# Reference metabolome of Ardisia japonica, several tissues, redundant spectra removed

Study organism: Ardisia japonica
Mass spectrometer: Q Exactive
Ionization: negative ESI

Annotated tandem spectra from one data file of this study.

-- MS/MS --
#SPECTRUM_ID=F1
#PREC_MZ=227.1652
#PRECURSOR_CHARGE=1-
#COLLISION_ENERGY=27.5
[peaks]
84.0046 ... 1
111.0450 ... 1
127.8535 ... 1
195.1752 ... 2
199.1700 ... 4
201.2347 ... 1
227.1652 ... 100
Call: Composition C13H23O3-; not identified further. Estimated probability 0.98.
Annotated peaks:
  111.0450 C6H7O2-
  199.1700 C12H23O2- loss of CO
  227.1652 C13H23O3- precursor

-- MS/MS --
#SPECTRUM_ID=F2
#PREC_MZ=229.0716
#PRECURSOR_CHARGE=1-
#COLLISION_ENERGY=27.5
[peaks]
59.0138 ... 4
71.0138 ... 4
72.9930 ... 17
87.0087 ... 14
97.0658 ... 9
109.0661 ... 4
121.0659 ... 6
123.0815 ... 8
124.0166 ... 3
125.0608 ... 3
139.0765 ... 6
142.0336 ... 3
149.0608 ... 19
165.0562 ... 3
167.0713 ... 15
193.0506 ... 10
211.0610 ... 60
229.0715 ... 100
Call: Ion C10H13O6-, likely [M-H]- of C10H14O6; structure open. Estimated probability 0.99.
Annotated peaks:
  59.0138 C2H3O2-
  71.0138 C3H3O2-
  72.9930 C2HO3-
  87.0087 C3H3O3-
  97.0658 C6H9O-
  109.0661 C7H9O-
  121.0659 C8H9O-
  123.0815 C8H11O-
  125.0608 C7H9O2-
  139.0765 C8H11O2- loss of C2H2O4
  149.0608 C9H9O2- loss of CH4O4
  165.0562 C9H9O3- loss of CH2O2 + H2O
  167.0713 C9H11O3- loss of CH2O3
  193.0506 C10H9O4- loss of 2 H2O
  211.0610 C10H11O5- loss of H2O
  229.0715 C10H13O6- precursor

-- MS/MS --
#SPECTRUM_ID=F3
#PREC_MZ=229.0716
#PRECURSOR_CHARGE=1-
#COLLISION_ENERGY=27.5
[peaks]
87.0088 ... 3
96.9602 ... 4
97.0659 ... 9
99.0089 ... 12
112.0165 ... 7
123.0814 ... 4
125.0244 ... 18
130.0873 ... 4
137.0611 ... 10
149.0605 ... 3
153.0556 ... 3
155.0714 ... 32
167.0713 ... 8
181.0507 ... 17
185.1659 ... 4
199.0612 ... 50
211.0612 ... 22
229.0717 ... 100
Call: Ion C10H13O6-, likely [M-H]- of C10H14O6; structure open. Estimated probability 0.98.
Annotated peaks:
  87.0088 C3H3O3-
  97.0659 C6H9O-
  99.0089 C4H3O3-
  112.0165 C5H4O3-•
  123.0814 C8H11O-
  125.0244 C6H5O3-
  137.0611 C8H9O2- loss of C2H4O4
  149.0605 C9H9O2- loss of CH4O4
  153.0556 C8H9O3- loss of C2H4O3
  155.0714 C8H11O3- loss of C2H2O3
  167.0713 C9H11O3- loss of CH2O3
  181.0507 C9H9O4- loss of CH4O2
  199.0612 C9H11O5- loss of CH2O
  211.0612 C10H11O5- loss of H2O
  229.0717 C10H13O6- precursor

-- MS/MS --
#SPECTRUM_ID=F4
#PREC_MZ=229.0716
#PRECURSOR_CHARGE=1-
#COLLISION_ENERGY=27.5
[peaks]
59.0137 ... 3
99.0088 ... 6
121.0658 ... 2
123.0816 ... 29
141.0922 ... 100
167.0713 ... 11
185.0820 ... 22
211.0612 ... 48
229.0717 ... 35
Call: Ion C10H13O6-, likely [M-H]- of C10H14O6; structure open. Estimated probability 0.98.
Annotated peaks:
  99.0088 C4H3O3-
  123.0816 C8H11O-
  141.0922 C8H13O2- loss of C2O4
  167.0713 C9H11O3- loss of CH2O3
  185.0820 C9H13O4- loss of CO2
  211.0612 C10H11O5- loss of H2O
  229.0717 C10H13O6- precursor

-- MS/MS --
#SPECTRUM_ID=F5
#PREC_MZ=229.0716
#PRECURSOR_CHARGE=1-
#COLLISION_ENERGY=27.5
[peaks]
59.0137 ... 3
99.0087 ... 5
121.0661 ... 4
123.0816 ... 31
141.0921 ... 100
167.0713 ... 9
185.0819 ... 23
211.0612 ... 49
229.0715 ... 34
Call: Ion C10H13O6-, likely [M-H]- of C10H14O6; structure open. Estimated probability 0.98.
Annotated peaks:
  99.0087 C4H3O3-
  123.0816 C8H11O-
  141.0921 C8H13O2- loss of C2O4
  167.0713 C9H11O3- loss of CH2O3
  185.0819 C9H13O4- loss of CO2
  211.0612 C10H11O5- loss of H2O
  229.0715 C10H13O6- precursor

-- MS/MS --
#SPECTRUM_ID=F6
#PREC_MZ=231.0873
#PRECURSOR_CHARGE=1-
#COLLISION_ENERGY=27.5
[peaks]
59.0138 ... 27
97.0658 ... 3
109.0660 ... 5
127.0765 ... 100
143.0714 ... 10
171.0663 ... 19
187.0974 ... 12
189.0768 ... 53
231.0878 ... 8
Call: Composition C10H15O6-; not identified further. Estimated probability 1.00.
Annotated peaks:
  59.0138 C2H3O2-
  109.0660 C7H9O-
  127.0765 C7H11O2-
  143.0714 C7H11O3- loss of C3H4O3
  171.0663 C8H11O4- loss of C2H4O2
  187.0974 C9H15O4- loss of CO2
  189.0768 C8H13O5- loss of C2H2O
  231.0878 C10H15O6- precursor

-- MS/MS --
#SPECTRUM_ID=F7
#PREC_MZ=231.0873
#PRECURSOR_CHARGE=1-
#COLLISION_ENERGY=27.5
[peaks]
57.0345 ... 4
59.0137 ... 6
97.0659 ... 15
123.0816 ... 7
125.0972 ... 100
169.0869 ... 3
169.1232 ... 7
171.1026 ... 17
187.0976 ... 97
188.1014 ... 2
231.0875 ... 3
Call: Ion C10H15O6-, likely [M-H]- of C10H16O6; structure open. Estimated probability 0.96.
Annotated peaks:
  59.0137 C2H3O2-
  97.0659 C6H9O-
  123.0816 C8H11O-
  125.0972 C8H13O-
  187.0976 C9H15O4- loss of CO2
  231.0875 C10H15O6- precursor
Structure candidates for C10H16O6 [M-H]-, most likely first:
  1,2,3,4-tetraoxacyclotetradecane-5,12-dione, O=C1CCCCCCC(=O)OOOOCC1 13%
  3-(7-carboxyheptyl)dioxirane-3-carboxylic acid, O=C(O)CCCCCCCC1(C(=O)O)OO1 11%
  O=C(O)CCCCCCCC(=O)OC(=O)O (in silico) 10%
  1,2,3,4-tetraoxacyclotetradecane-5,14-dione, O=C1CCCCCCCCC(=O)OOOO1 8%
  something else 58%

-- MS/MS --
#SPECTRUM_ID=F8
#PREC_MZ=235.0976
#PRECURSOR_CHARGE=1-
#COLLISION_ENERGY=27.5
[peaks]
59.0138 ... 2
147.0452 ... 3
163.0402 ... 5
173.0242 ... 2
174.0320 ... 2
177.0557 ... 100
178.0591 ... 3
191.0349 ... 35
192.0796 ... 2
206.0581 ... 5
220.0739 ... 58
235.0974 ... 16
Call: Ion C13H15O4-, likely [M-H]- of C13H16O4; structure open. Estimated probability 0.99.
Annotated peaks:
  163.0402 C9H7O3- loss of C4H8O
  177.0557 C10H9O3- loss of C3H6O
  191.0349 C10H7O4- loss of C3H8
  220.0739 C12H12O4-•
  235.0974 C13H15O4- precursor

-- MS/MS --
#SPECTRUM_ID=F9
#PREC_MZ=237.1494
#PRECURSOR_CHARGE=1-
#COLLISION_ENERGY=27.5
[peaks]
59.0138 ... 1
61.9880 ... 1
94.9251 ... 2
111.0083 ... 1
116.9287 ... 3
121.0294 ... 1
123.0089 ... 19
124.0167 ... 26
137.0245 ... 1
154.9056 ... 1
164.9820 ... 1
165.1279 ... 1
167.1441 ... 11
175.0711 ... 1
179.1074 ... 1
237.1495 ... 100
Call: Ion C14H21O3-, likely [M-H]- of C14H22O3; structure open. Estimated probability 0.98.
Annotated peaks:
  59.0138 C2H3O2-
  124.0167 C6H4O3-•
  137.0245 C7H5O3-
  165.1279 C11H17O- loss of C3H4O2
  167.1441 C11H19O- loss of C3H2O2
  237.1495 C14H21O3- precursor

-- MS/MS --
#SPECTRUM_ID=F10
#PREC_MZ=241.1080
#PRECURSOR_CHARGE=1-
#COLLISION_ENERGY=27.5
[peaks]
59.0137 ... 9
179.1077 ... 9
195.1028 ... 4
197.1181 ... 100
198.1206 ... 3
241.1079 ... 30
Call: Composition C12H17O5-; not identified further. Estimated probability 1.00.
Annotated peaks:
  59.0137 C2H3O2-
  179.1077 C11H15O2- loss of CH2O3
  195.1028 C11H15O3- loss of CH2O2
  197.1181 C11H17O3- loss of CO2
  241.1079 C12H17O5- precursor

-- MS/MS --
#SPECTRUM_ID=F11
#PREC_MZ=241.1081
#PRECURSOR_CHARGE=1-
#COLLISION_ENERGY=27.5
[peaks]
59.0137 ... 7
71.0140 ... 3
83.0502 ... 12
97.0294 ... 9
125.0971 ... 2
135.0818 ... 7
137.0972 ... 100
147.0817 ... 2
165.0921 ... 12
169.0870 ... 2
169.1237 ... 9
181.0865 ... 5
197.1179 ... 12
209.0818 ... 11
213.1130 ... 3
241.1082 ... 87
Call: Composition C12H17O5-; not identified further. Estimated probability 1.00.
Annotated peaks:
  59.0137 C2H3O2-
  83.0502 C5H7O-
  97.0294 C5H5O2-
  135.0818 C9H11O-
  137.0972 C9H13O-
  165.0921 C10H13O2- loss of C2H4O3
  169.1237 C10H17O2- loss of C2O3
  181.0865 C10H13O3- loss of C2H4O2
  197.1179 C11H17O3- loss of CO2
  209.0818 C11H13O4- loss of CH4O
  241.1082 C12H17O5- precursor

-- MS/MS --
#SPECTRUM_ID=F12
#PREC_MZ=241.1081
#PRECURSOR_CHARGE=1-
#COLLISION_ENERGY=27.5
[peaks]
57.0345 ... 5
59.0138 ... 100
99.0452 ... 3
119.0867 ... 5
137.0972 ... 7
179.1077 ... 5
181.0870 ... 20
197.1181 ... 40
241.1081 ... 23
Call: Composition C12H17O5-; not identified further. Estimated probability 1.00.
Annotated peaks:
  57.0345 C3H5O-
  59.0138 C2H3O2-
  119.0867 C9H11-
  137.0972 C9H13O-
  179.1077 C11H15O2- loss of CH2O3
  181.0870 C10H13O3- loss of C2H4O2
  197.1181 C11H17O3- loss of CO2
  241.1081 C12H17O5- precursor

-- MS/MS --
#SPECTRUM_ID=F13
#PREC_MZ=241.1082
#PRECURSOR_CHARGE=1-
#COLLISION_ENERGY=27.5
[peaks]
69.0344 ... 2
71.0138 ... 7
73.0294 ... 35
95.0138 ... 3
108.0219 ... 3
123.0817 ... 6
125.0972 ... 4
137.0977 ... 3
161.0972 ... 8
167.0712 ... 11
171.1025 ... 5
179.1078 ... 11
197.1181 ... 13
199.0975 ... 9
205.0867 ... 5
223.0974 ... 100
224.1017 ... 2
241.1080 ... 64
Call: Composition C12H17O5-; not identified further. Estimated probability 1.00.
Annotated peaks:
  71.0138 C3H3O2-
  73.0294 C3H5O2-
  123.0817 C8H11O-
  125.0972 C8H13O-
  161.0972 C11H13O- loss of CH4O4
  167.0712 C9H11O3- loss of C3H6O2
  171.1025 C9H15O3- loss of C3H2O2
  179.1078 C11H15O2- loss of CH2O3
  197.1181 C11H17O3- loss of CO2
  199.0975 C10H15O4- loss of C2H2O
  205.0867 C12H13O3- loss of 2 H2O
  223.0974 C12H15O4- loss of H2O
  241.1080 C12H17O5- precursor

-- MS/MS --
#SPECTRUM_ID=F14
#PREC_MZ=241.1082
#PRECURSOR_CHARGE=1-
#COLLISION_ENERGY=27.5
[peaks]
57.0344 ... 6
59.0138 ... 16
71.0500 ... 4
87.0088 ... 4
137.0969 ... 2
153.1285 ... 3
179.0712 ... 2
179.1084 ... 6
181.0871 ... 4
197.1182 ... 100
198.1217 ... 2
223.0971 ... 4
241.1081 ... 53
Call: Composition C12H17O5-; not identified further. Estimated probability 1.00.
Annotated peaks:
  57.0344 C3H5O-
  59.0138 C2H3O2-
  71.0500 C4H7O-
  179.1084 C11H15O2- loss of CH2O3
  197.1182 C11H17O3- loss of CO2
  223.0971 C12H15O4- loss of H2O
  241.1081 C12H17O5- precursor

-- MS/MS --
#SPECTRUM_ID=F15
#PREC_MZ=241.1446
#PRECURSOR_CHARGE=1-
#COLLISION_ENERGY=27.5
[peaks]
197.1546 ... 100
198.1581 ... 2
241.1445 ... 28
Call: Composition C13H21O4-; not identified further. Estimated probability 0.99.
Annotated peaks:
  197.1546 C12H21O2- loss of CO2
  241.1445 C13H21O4- precursor

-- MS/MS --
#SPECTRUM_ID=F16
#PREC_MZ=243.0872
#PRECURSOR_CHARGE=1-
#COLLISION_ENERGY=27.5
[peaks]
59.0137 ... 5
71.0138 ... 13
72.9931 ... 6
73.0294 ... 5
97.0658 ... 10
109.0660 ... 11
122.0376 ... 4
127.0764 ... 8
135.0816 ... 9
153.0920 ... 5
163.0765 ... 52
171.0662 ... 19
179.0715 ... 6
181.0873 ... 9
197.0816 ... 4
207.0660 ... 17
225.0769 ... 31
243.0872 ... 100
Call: Composition C11H15O6-; not identified further. Estimated probability 1.00.
Annotated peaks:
  59.0137 C2H3O2-
  71.0138 C3H3O2-
  72.9931 C2HO3-
  73.0294 C3H5O2-
  97.0658 C6H9O-
  109.0660 C7H9O-
  127.0764 C7H11O2-
  135.0816 C9H11O-
  153.0920 C9H13O2- loss of C2H2O4
  163.0765 C10H11O2- loss of CH4O4
  171.0662 C8H11O4- loss of C3H4O2
  179.0715 C10H11O3- loss of CH2O2 + H2O
  181.0873 C10H13O3- loss of CH2O3
  197.0816 C10H13O4- loss of CH2O2
  207.0660 C11H11O4- loss of 2 H2O
  225.0769 C11H13O5- loss of H2O
  243.0872 C11H15O6- precursor

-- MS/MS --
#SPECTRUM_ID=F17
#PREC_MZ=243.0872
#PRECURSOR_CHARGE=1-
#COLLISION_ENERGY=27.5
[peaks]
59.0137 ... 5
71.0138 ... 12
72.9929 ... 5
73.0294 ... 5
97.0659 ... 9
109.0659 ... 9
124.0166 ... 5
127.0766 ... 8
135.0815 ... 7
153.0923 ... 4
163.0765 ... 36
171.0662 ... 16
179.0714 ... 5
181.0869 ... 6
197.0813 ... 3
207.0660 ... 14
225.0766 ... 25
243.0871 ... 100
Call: Composition C11H15O6-; not identified further. Estimated probability 1.00.
Annotated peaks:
  59.0137 C2H3O2-
  71.0138 C3H3O2-
  72.9929 C2HO3-
  73.0294 C3H5O2-
  97.0659 C6H9O-
  109.0659 C7H9O-
  124.0166 C6H4O3-•
  127.0766 C7H11O2-
  135.0815 C9H11O-
  153.0923 C9H13O2- loss of C2H2O4
  163.0765 C10H11O2- loss of CH4O4
  171.0662 C8H11O4- loss of C3H4O2
  179.0714 C10H11O3- loss of CH2O2 + H2O
  181.0869 C10H13O3- loss of CH2O3
  197.0813 C10H13O4- loss of CH2O2
  207.0660 C11H11O4- loss of 2 H2O
  225.0766 C11H13O5- loss of H2O
  243.0871 C11H15O6- precursor

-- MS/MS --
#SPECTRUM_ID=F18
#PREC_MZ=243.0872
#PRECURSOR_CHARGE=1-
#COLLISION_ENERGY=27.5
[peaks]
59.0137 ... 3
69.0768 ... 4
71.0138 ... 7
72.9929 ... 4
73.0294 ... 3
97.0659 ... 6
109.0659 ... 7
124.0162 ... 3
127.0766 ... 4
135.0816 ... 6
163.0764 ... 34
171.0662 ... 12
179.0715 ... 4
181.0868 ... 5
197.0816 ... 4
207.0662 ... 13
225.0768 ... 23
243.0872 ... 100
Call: Composition C11H15O6-; not identified further. Estimated probability 1.00.
Annotated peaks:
  59.0137 C2H3O2-
  71.0138 C3H3O2-
  72.9929 C2HO3-
  73.0294 C3H5O2-
  97.0659 C6H9O-
  109.0659 C7H9O-
  127.0766 C7H11O2-
  135.0816 C9H11O-
  163.0764 C10H11O2- loss of CH4O4
  171.0662 C8H11O4- loss of C3H4O2
  179.0715 C10H11O3- loss of CH2O2 + H2O
  181.0868 C10H13O3- loss of CH2O3
  197.0816 C10H13O4- loss of CH2O2
  207.0662 C11H11O4- loss of 2 H2O
  225.0768 C11H13O5- loss of H2O
  243.0872 C11H15O6- precursor

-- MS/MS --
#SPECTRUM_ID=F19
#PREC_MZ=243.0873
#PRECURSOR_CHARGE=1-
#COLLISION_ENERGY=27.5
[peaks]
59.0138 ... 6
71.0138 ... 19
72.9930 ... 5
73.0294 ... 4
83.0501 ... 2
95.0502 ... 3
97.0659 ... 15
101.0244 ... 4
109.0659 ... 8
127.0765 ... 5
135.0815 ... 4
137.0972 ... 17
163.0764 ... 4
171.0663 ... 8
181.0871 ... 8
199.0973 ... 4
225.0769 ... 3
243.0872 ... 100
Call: Composition C11H15O6-; not identified further. Estimated probability 1.00.
Annotated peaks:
  59.0138 C2H3O2-
  71.0138 C3H3O2-
  72.9930 C2HO3-
  73.0294 C3H5O2-
  83.0501 C5H7O-
  95.0502 C6H7O-
  97.0659 C6H9O-
  101.0244 C4H5O3-
  109.0659 C7H9O-
  127.0765 C7H11O2-
  135.0815 C9H11O-
  137.0972 C9H13O-
  163.0764 C10H11O2- loss of CH4O4
  171.0663 C8H11O4- loss of C3H4O2
  181.0871 C10H13O3- loss of CH2O3
  199.0973 C10H15O4- loss of CO2
  225.0769 C11H13O5- loss of H2O
  243.0872 C11H15O6- precursor

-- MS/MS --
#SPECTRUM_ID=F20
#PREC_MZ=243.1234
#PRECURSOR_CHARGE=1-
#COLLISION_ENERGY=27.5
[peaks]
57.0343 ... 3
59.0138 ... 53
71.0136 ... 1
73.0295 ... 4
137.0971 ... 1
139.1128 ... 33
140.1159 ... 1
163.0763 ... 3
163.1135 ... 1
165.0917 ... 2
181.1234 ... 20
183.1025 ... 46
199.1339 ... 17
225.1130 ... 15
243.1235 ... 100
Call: Composition C12H19O5-; not identified further. Estimated probability 1.00.
Annotated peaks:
  57.0343 C3H5O-
  59.0138 C2H3O2-
  73.0295 C3H5O2-
  139.1128 C9H15O-
  163.0763 C10H11O2- loss of C2H8O3
  181.1234 C11H17O2- loss of CH2O3
  183.1025 C10H15O3- loss of C2H4O2
  199.1339 C11H19O3- loss of CO2
  225.1130 C12H17O4- loss of H2O
  243.1235 C12H19O5- precursor

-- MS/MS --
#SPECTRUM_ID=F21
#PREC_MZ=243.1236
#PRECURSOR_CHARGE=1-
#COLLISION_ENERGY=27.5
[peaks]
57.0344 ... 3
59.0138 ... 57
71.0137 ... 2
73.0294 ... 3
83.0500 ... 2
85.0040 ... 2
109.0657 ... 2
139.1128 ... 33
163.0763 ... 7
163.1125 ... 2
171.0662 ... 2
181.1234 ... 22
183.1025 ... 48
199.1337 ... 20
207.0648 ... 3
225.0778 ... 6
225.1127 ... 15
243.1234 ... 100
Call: Composition C12H19O5-; not identified further. Estimated probability 1.00.
Annotated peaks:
  57.0344 C3H5O-
  59.0138 C2H3O2-
  73.0294 C3H5O2-
  139.1128 C9H15O-
  163.0763 C10H11O2- loss of C2H8O3
  181.1234 C11H17O2- loss of CH2O3
  183.1025 C10H15O3- loss of C2H4O2
  199.1337 C11H19O3- loss of CO2
  225.1127 C12H17O4- loss of H2O
  243.1234 C12H19O5- precursor

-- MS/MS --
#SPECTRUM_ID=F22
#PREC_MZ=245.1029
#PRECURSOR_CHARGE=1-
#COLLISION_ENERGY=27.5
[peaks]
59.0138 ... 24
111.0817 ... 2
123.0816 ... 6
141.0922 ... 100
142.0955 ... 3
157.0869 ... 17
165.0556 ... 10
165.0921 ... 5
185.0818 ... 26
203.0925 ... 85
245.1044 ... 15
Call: Composition C11H17O6-; not identified further. Estimated probability 1.00.
Annotated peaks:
  59.0138 C2H3O2-
  123.0816 C8H11O-
  141.0922 C8H13O2-
  157.0869 C8H13O3- loss of C3H4O3
  165.0556 C9H9O3- loss of C2H8O3
  165.0921 C10H13O2- loss of CH4O4
  185.0818 C9H13O4- loss of C2H4O2
  203.0925 C9H15O5- loss of C2H2O
  245.1044 C11H17O6- precursor

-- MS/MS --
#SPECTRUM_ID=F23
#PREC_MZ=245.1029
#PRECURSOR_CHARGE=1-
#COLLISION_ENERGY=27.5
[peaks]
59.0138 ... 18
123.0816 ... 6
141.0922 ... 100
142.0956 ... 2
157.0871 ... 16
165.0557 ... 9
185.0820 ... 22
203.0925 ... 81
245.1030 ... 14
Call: Composition C11H17O6-; not identified further. Estimated probability 1.00.
Annotated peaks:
  59.0138 C2H3O2-
  123.0816 C8H11O-
  141.0922 C8H13O2-
  157.0871 C8H13O3- loss of C3H4O3
  165.0557 C9H9O3- loss of C2H8O3
  185.0820 C9H13O4- loss of C2H4O2
  203.0925 C9H15O5- loss of C2H2O
  245.1030 C11H17O6- precursor

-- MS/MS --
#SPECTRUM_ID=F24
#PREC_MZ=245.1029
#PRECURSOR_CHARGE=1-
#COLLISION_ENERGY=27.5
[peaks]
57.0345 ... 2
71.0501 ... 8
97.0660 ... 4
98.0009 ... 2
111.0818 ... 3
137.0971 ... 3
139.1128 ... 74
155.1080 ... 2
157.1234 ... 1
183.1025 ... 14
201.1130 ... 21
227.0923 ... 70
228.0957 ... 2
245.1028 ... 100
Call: Composition C11H17O6-; not identified further. Estimated probability 1.00.
Annotated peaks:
  71.0501 C4H7O-
  97.0660 C6H9O-
  111.0818 C7H11O-
  137.0971 C9H13O-
  139.1128 C9H15O-
  183.1025 C10H15O3- loss of CH2O3
  201.1130 C10H17O4- loss of CO2
  227.0923 C11H15O5- loss of H2O
  245.1028 C11H17O6- precursor

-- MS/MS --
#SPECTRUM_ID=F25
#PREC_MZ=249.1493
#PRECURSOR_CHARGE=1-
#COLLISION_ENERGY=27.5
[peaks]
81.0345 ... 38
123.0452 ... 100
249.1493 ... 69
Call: Composition C15H21O3-; not identified further. Estimated probability 0.99.
Annotated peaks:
  81.0345 C5H5O-
  123.0452 C7H7O2-
  249.1493 C15H21O3- precursor

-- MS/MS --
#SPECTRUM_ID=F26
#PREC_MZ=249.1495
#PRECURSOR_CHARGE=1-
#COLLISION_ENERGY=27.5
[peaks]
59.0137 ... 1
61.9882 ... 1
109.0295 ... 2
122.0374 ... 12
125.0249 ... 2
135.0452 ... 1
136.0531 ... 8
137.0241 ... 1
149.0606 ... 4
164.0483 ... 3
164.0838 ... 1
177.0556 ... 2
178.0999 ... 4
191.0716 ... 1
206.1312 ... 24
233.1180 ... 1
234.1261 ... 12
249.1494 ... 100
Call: Composition C15H21O3-; not identified further. Estimated probability 1.00.
Annotated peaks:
  109.0295 C6H5O2-
  122.0374 C7H6O2-•
  125.0249 C6H5O3-
  136.0531 C8H8O2-•
  149.0606 C9H9O2-
  164.0483 C9H8O3-•
  177.0556 C10H9O3- loss of C5H12
  178.0999 C11H14O2-•
  191.0716 C11H11O3- loss of C4H10
  206.1312 C13H18O2-•
  233.1180 C14H17O3- loss of CH4
  234.1261 C14H18O3-•
  249.1494 C15H21O3- precursor

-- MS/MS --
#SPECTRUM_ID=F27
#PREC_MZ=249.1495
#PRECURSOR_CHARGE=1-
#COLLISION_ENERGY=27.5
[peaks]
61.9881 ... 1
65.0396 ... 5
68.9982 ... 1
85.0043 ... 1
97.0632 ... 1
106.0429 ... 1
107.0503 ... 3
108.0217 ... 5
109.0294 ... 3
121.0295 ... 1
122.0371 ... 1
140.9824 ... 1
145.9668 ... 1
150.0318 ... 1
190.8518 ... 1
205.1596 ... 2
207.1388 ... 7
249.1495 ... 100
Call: Composition C15H21O3-; not identified further. Estimated probability 1.00.
Annotated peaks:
  65.0396 C5H5-
  68.9982 C3HO2-
  107.0503 C7H7O-
  108.0217 C6H4O2-•
  109.0294 C6H5O2-
  121.0295 C7H5O2-
  122.0371 C7H6O2-•
  205.1596 C14H21O- loss of CO2
  207.1388 C13H19O2- loss of C2H2O
  249.1495 C15H21O3- precursor

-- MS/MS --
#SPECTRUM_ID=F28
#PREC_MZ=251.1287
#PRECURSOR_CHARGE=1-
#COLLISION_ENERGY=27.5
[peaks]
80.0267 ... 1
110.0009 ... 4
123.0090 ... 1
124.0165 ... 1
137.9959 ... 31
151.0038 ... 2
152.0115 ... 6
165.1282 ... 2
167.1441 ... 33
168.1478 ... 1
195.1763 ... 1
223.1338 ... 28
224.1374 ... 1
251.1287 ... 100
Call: Ion C14H19O4-, likely [M-H]- of C14H20O4; structure open. Estimated probability 0.99.
Annotated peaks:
  152.0115 C7H4O4-•
  165.1282 C11H17O- loss of C3H2O3
  167.1441 C11H19O- loss of C3O3
  223.1338 C13H19O3- loss of CO
  251.1287 C14H19O4- precursor
Structure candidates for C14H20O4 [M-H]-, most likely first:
  CCCCCCCCCc1c(O)c(=O)c(=O)c1=O (in silico) 9%
  2,5-dihydroxy-3-octylcyclohexa-2,5-diene-1,4-dione, CCCCCCCCC1=C(O)C(=O)C=C(O)C1=O 6%
  something else 85%

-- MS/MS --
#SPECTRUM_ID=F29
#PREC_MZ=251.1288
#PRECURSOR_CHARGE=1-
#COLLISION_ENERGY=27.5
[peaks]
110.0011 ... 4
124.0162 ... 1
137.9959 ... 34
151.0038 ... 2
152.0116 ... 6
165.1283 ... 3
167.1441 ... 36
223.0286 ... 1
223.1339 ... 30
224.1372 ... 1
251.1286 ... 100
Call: Ion C14H19O4-, likely [M-H]- of C14H20O4; structure open. Estimated probability 0.99.
Annotated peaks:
  152.0116 C7H4O4-•
  165.1283 C11H17O- loss of C3H2O3
  167.1441 C11H19O- loss of C3O3
  223.1339 C13H19O3- loss of CO
  251.1286 C14H19O4- precursor
Structure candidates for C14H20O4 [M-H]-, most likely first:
  CCCCCCCCCc1c(O)c(=O)c(=O)c1=O (in silico) 9%
  2,5-dihydroxy-3-octylcyclohexa-2,5-diene-1,4-dione, CCCCCCCCC1=C(O)C(=O)C=C(O)C1=O 6%
  something else 85%
